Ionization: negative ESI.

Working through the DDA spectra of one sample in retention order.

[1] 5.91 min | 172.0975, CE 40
58.028  3;
84.044  3;
86.023  5 = C3H4NO2- (loss of C5H10O);
88.039  9 = C3H6NO2- (loss of C5H8O);
99.924  4;
111.079  3;
128.070  9 = C6H10NO2- (loss of C2H4O);
128.105  6;
130.086  100 = C6H12NO2- (loss of C2H2O);
144.044  25;
172.098  32 = C8H14NO3- precursor
Call: Ion C8H14NO3-, likely [M-H]- of C8H15NO3; structure open. Confidence 0.98.
Chance of each structure for C8H15NO3 [M-H]-: N-acetyl-l-leucine, CC(=O)NC(CC(C)C)C(=O)O 0.15 | N-Acetyl-allo-isoleucine, CCC(C)C(NC(C)=O)C(=O)O 0.07 | N-acetyl-d-norleucine, CCCCC(NC(C)=O)C(=O)O 0.04 | none of these 0.74

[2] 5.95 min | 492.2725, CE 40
78.958  100 = O3P-;
96.968  7 = H2O4P-;
152.995  22 = C3H6O5P-;
171.005  27 = C3H8O6P-;
218.112  2;
218.750  4;
418.234  2;
492.271  96 = C23H43NO8P- precursor
Call: Ion C23H43NO8P-, likely [M-H]- of C23H44NO8P; structure open. Confidence 0.98.

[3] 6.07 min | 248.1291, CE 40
67.025  2;
72.008  3;
80.964  2;
91.054  16 = C7H7- (loss of C7H11NO3);
100.076  19 = C5H10NO- (loss of C9H8O2);
104.119  2;
104.869  2;
112.075  6 = C6H10NO- (loss of C8H8O2);
116.070  6;
130.086  31;
147.044  28 = C9H7O2- (loss of C5H11NO);
164.071  61 = C9H10NO2- (loss of C5H8O);
248.130  100 = C14H18NO3- precursor
Call: C14H19NO3, [M-H]-: 2-pentanamido-3-phenylpropanoic acid or an isomer (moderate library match). C(=O)(CCCC)NC(Cc1ccccc1)C(=O)O

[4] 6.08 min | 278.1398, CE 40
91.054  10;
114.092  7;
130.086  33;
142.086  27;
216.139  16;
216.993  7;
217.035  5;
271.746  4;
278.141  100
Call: Not annotated.

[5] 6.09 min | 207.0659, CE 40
59.013  2;
73.028  5;
133.028  8 = C8H5O2- (*C=Cc1ccc(O)c(O)c1);
134.036  18;
135.044  34 = C8H7O2- (*C=Cc1ccc(O)c(O)c1);
137.023  3 = C7H5O3- (loss of C4H6O);
139.002  1;
161.023  17 = C9H5O3- (loss of C2H6O);
161.046  5;
164.895  1;
178.026  2;
179.034  22 = C9H7O4- caffeate;
191.989  1;
207.065  100 = C11H11O4- precursor
Call: Ethyl caffeate, C11H12O4, [M-H]-, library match (level 2). SMILES CCOC(=O)C=Cc1ccc(O)c(O)c1 Stereochemistry is not determined.

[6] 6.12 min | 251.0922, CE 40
79.957  6;
80.964  2;
120.959  7;
134.986  3;
145.065  2;
148.051  4;
163.044  2;
163.075  51 = C10H11O2- (loss of C3H4O3);
163.108  2;
189.055  17 = C11H9O3- (loss of C2H6O2);
207.065  3 = C11H11O4- (loss of C2H4O);
207.103  5;
233.081  12 = C13H13O4- (loss of H2O);
251.092  100 = C13H15O5- precursor
Call: Ion C13H15O5-, likely [M-H]- of C13H16O5; structure open. Confidence 0.99.
Chance of each structure for C13H16O5 [M-H]-: Dihydrocitrinin, Cc1c(O)c(C(=O)O)c(O)c2c1C(C)C(C)OC2 0.14 | Cc1c(O)cc2c(c1O)C(=O)OC(CC(C)O)C2 (in silico) 0.05 | none of these 0.81

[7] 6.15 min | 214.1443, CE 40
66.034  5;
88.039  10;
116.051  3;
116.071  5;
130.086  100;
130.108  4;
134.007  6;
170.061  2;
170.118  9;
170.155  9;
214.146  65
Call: Unknown.

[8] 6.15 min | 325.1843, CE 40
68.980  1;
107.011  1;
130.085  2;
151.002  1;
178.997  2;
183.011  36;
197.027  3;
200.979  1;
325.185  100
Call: No confident match or formula.

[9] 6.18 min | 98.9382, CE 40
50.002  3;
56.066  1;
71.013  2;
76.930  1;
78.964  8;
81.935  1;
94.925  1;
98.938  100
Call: No annotation.

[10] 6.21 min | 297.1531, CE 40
79.957  1;
119.049  1;
170.004  1;
183.011  36 = C8H7O3S- (loss of C8H18);
184.019  4;
197.027  1;
198.036  1;
239.074  1;
297.152  100 = C16H25O3S- precursor
Call: Ion C16H25O3S-, likely [M-H]- of C16H26O3S; structure open. Confidence 1.00.
Chance of each structure for C16H26O3S [M-H]-: 4-decan-3-ylbenzenesulfonic acid, CCCCCCCC(CC)c1ccc(S(=O)(=O)O)cc1 0.19 | 4-decan-2-ylbenzenesulfonic acid, CCCCCCCCC(C)c1ccc(S(=O)(=O)O)cc1 0.07 | 4-decylbenzenesulfonic acid, CCCCCCCCCCc1ccc(S(=O)(=O)O)cc1 0.05 | 4-decan-5-ylbenzenesulfonic acid, CCCCCC(CCCC)c1ccc(S(=O)(=O)O)cc1 0.04 | C10-LAS, CCCCCCC(CCC)c1ccc(S(=O)(=O)O)cc1 0.04 | none of these 0.61

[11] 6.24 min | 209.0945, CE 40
59.012  2;
78.958  100 = O3P- (loss of C8H18O);
87.044  5;
96.958  3;
109.028  2;
121.029  9;
121.064  3;
137.054  2;
141.091  12;
153.031  44 = C4H10O4P- (loss of C4H8);
165.055  4;
167.059  3;
181.083  8;
183.101  2
Call: Ion C8H18O4P-, likely [M-H]- of C8H19O4P; structure open. Confidence 0.99.
Chance of each structure for C8H19O4P [M-H]-: Di-n-butyl phosphate, CCCCOP(=O)(O)OCCCC 0.22 | ditert-butyl hydrogen phosphate, CC(C)(C)OP(=O)(O)OC(C)(C)C 0.06 | bis(2-methylpropyl) hydrogen phosphate, CC(C)COP(=O)(O)OCC(C)C 0.04 | none of these 0.68

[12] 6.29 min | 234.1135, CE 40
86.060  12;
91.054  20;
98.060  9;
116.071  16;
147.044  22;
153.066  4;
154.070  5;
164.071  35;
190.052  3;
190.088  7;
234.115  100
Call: Not annotated.

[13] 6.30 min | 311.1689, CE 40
79.956  1;
119.050  1;
170.004  1;
183.011  37 = C8H7O3S- (loss of C9H20);
184.019  4;
197.027  2 = C9H9O3S- (loss of C8H18);
198.033  1;
223.169  1;
225.057  1;
311.167  100 = C17H27O3S- precursor
Call: Ion C17H27O3S-, likely [M-H]- of C17H28O3S; structure open. Class: Benzene and substituted derivatives. Confidence 0.99.
Chance of each structure for C17H28O3S [M-H]-: 4-undecan-3-ylbenzenesulfonic acid, CCCCCCCCC(CC)c1ccc(S(=O)(=O)O)cc1 0.13 | 4-undecan-6-ylbenzenesulfonic acid, CCCCCC(CCCCC)c1ccc(S(=O)(=O)O)cc1 0.11 | C11-LAS, CCCCCCC(CCCC)c1ccc(S(=O)(=O)O)cc1 0.07 | 4-undecan-2-ylbenzenesulfonic acid, CCCCCCCCCC(C)c1ccc(S(=O)(=O)O)cc1 0.07 | none of these 0.62

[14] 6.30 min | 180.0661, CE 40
94.029  2 = C5H4NO- (loss of C4H6O2);
107.049  3 = C7H7O- (loss of C2H3NO2);
108.045  4 = C6H6NO- (loss of C3H4O2);
119.049  12 = C8H7O- (loss of CH3NO2);
123.031  4;
136.045  5;
136.049  4;
136.076  18 = C8H10NO- (loss of CO2);
138.055  22 = C7H8NO2- (loss of C2H2O);
163.038  3 = C9H7O3- (loss of NH3);
180.066  100 = C9H10NO3- precursor
Call: Composition C9H10NO3-; not identified further. Confidence 1.00.

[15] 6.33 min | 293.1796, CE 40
79.956  8;
80.964  2;
96.959  93 = HO4S- (loss of C14H28);
106.041  2;
165.065  2;
166.981  2;
181.097  4;
211.110  2;
213.019  2;
213.091  14;
215.064  7;
225.085  9;
247.069  8;
293.178  100 = C14H29O4S- precursor
Call: Ion C14H29O4S-, likely [M-H]- of C14H30O4S; structure open. Confidence 0.96.
Chance of each structure for C14H30O4S [M-H]-: Myristyl sulfate, CCCCCCCCCCCCCCOS(=O)(=O)O 0.30 | sodium-tetradecyl-sulfate, CCCCC(CC)CCC(CC(C)C)OS(=O)(=O)O 0.13 | none of these 0.57

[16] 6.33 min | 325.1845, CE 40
79.957  1;
119.049  1;
170.003  1;
183.011  34 = C8H7O3S- (loss of C10H22);
184.019  2;
197.027  2 = C9H9O3S- (loss of C9H20);
239.073  1;
325.184  100 = C18H29O3S- precursor
Call: Ion C18H29O3S-, likely [M-H]- of C18H30O3S; structure open. Confidence 1.00.
Chance of each structure for C18H30O3S [M-H]-: 4-dodecan-3-ylbenzenesulfonic acid, CCCCCCCCCC(CC)c1ccc(S(=O)(=O)O)cc1 0.17 | 4-dodecan-6-ylbenzenesulfonic acid, CCCCCCC(CCCCC)c1ccc(S(=O)(=O)O)cc1 0.12 | 4-dodecan-2-ylbenzenesulfonic acid, CCCCCCCCCCC(C)c1ccc(S(=O)(=O)O)cc1 0.06 | Dodecylbenzenesulfonic acid, CCCCCCCCCCCCc1ccc(S(=O)(=O)O)cc1 0.05 | none of these 0.60

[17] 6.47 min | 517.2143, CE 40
82.028  5 = C4H4NO-;
100.932  6;
102.054  10;
116.927  5;
127.050  4;
128.034  100 = C5H6NO3-;
146.045  16 = C5H8NO4-;
180.103  4 = C10H14NO2-;
213.086  4;
241.118  5 = C11H17N2O4-;
257.076  6 = C10H13N2O6-;
388.170  8 = C16H26N3O8- (loss of C5H7NO3);
499.200  10 = C21H31N4O10- (loss of H2O);
517.213  48 = C21H33N4O11- precursor
Call: Ion C21H33N4O11-, likely [M-H]- of C21H34N4O11; structure open. Class: Polypeptides. Confidence 0.96.

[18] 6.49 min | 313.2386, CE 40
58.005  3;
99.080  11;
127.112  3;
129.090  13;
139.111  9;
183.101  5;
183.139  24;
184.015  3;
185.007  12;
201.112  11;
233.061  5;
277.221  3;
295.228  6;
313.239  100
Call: No annotation.

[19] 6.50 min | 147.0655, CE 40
57.033  9 = C3H5O- (loss of C3H6O3);
61.987  3;
71.049  36 = C4H7O- (loss of C2H4O3);
72.992  3 = C2HO3- (loss of C4H10O);
73.028  3 = C3H5O2- (loss of C3H6O2);
75.007  4 = C2H3O3- (loss of C4H8O);
85.028  36 = C4H5O2- (loss of C2H6O2);
88.120  2;
100.925  4;
101.023  15 = C4H5O3- (loss of C2H6O);
101.059  4 = C5H9O2- (loss of CH2O2);
103.039  21 = C4H7O3- (loss of C2H4O);
119.049  7;
147.065  100 = C6H11O4- precursor
Call: Composition C6H11O4-; not identified further. Confidence 1.00.

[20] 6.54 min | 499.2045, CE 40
82.028  4 = C4H4NO-;
102.055  9 = C4H8NO2-;
127.050  5 = C5H7N2O2-;
128.034  100 = C5H6NO3-;
146.045  13 = C5H8NO4-;
169.096  4 = C8H13N2O2-;
213.088  3;
223.109  4;
239.066  4;
241.120  6;
257.078  6;
370.159  10 = C16H24N3O7- (loss of C5H7NO3);
481.197  3;
499.204  61 = C21H31N4O10- precursor
Call: Composition C21H31N4O10-; not identified further. Confidence 0.95.

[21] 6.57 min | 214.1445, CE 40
66.034  5 = C4H4N- (loss of C7H16O3);
88.039  8 = C3H6NO2- (loss of C8H14O);
116.049  4;
116.070  4;
128.071  2;
130.086  100 = C6H12NO2- (loss of C5H8O);
130.108  4;
134.005  6;
152.109  2;
170.059  5;
170.117  10 = C9H16NO2- (loss of C2H4O);
170.154  5 = C10H20NO- (loss of CO2);
196.099  3;
214.144  53 = C11H20NO3- precursor
Call: Ion C11H20NO3-, likely [M-H]- of C11H21NO3; structure open. Class: Carboxylic acids and derivatives. Confidence 0.99.
Chance of each structure for C11H21NO3 [M-H]-: 4-methyl-2-(pentanoylamino)pentanoic acid, CCCCC(=O)NC(CC(C)C)C(=O)O (in silico) 0.07 | Val-C6:0, CCCCCC(=O)NC(C(=O)O)C(C)C 0.04 | none of these 0.89

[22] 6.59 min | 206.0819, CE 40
58.029  31 = C2H4NO- (loss of C9H8O2);
70.029  11 = C3H4NO- (loss of C8H8O2);
88.040  37;
88.050  7;
91.054  17 = C7H7- (loss of C4H5NO3);
92.049  6;
133.029  13;
147.044  30 = C9H7O2- (loss of C2H5NO);
162.057  9;
162.091  9 = C10H12NO- (loss of CO2);
164.071  100 = C9H10NO2- (loss of C2H2O);
206.084  81
Call: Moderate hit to N-acetylphenylalanine, C(Cc1ccccc1)(NC(C)=O)C(=O)O; C11H13NO3 as [M-H]-. The formula is firmer than the structure.

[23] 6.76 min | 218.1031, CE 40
59.013  2 = C2H3O2- acetate or sugar cross-ring ion;
71.013  10 = C3H3O2- (loss of C6H13NO3);
71.049  15 = C4H7O- (*C(C)(C)CO);
88.039  100 = C3H6NO2- (loss of C6H10O3);
99.044  5 = C5H7O2- (loss of C4H9NO3);
116.069  2 = C5H10NO2- (loss of C4H6O3);
128.050  2;
130.062  2;
138.064  4;
146.081  44 = C6H12NO3- (*NC(=O)C(O)C(C)(C)CO);
148.044  2;
159.893  2;
174.056  6;
218.104  48 = C9H16NO5- precursor
Call: [M-H]- of pantothenic acid (C9H17NO5); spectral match. CC(C)(CO)C(O)C(=O)NCCC(=O)O

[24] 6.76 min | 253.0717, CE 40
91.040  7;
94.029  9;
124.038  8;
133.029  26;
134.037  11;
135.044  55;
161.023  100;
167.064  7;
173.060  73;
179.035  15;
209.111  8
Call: Unassigned.

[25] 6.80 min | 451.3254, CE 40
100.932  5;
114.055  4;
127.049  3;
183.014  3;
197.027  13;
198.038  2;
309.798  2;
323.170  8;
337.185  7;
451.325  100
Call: No confident match or formula.

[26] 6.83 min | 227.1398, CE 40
82.029  22 = C4H4NO- (loss of C7H15NO2);
84.044  4 = C4H6NO- (loss of C7H13NO2);
100.932  12;
112.039  9 = C5H6NO2- (loss of C6H13NO);
114.054  5 = C5H8NO2- (loss of C6H11NO);
115.919  7;
116.070  7 = C5H10NO2- (loss of C6H9NO);
126.001  7;
127.087  18 = C6H11N2O- (loss of C5H8O2);
158.973  4;
183.057  30;
183.113  100 = C9H15N2O2- (loss of C2H4O);
183.147  6;
227.139  15 = C11H19N2O3- precursor
Call: Composition C11H19N2O3-; not identified further. Confidence 0.99.

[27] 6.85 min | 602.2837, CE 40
114.055  10 = C5H8NO2-;
128.034  100 = C5H6NO3-;
130.086  1;
153.064  1;
188.180  1;
214.218  7;
277.118  6 = C14H17N2O4-;
358.180  1;
487.220  3;
496.340  1;
602.286  19
Call: Ion C29H40N5O9-, likely [M-H]- of C29H41N5O9; structure open. Confidence 0.99.
Chance of each structure for C29H41N5O9 [M-H]-: beta-casochemotide-1, CC(C)C(NC(=O)C1CCCN1C(=O)C(N)Cc1ccc(O)cc1)C(=O)NC(CCC(=O)O)C(=O)N1CCCC1C(=O)O 0.30 | none of these 0.70

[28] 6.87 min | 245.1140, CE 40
64.994  4;
79.957  4;
98.023  7 = C4H4NO2- (loss of C6H13NO3);
109.015  7;
113.035  14 = C4H5N2O2- (loss of C6H12O3);
126.041  8;
129.104  5;
130.086  100 = C6H12NO2- (loss of C4H5NO3);
140.071  7 = C7H10NO2- (loss of C3H7NO3);
183.114  8;
210.077  11 = C10H12NO4- (loss of H2O + NH3);
227.104  37
Call: Ion C10H17N2O5-, likely [M-H]- of C10H18N2O5; structure open. Confidence 0.98.
Chance of each structure for C10H18N2O5 [M-H]-: aspartylleucine, CC(C)CC(NC(=O)C(N)CC(=O)O)C(=O)O 0.16 | Asp-Ile, CCC(C)C(NC(=O)C(N)CC(=O)O)C(=O)O 0.14 | none of these 0.70

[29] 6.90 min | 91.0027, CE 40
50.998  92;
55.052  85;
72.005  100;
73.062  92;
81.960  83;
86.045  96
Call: No confident match or formula.

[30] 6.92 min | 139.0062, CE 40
79.956  1;
96.959  100 = HO4S- (loss of C3H6);
139.005  47 = C3H7O4S- precursor
Call: Ion C3H7O4S-, likely [M-H]- of C3H8O4S; structure open. Confidence 0.99.
Chance of each structure for C3H8O4S [M-H]-: propan-2-yl hydrogen sulfate, CC(C)OS(=O)(=O)O 0.26 | propyl hydrogen sulfate, CCCOS(=O)(=O)O 0.19 | none of these 0.55
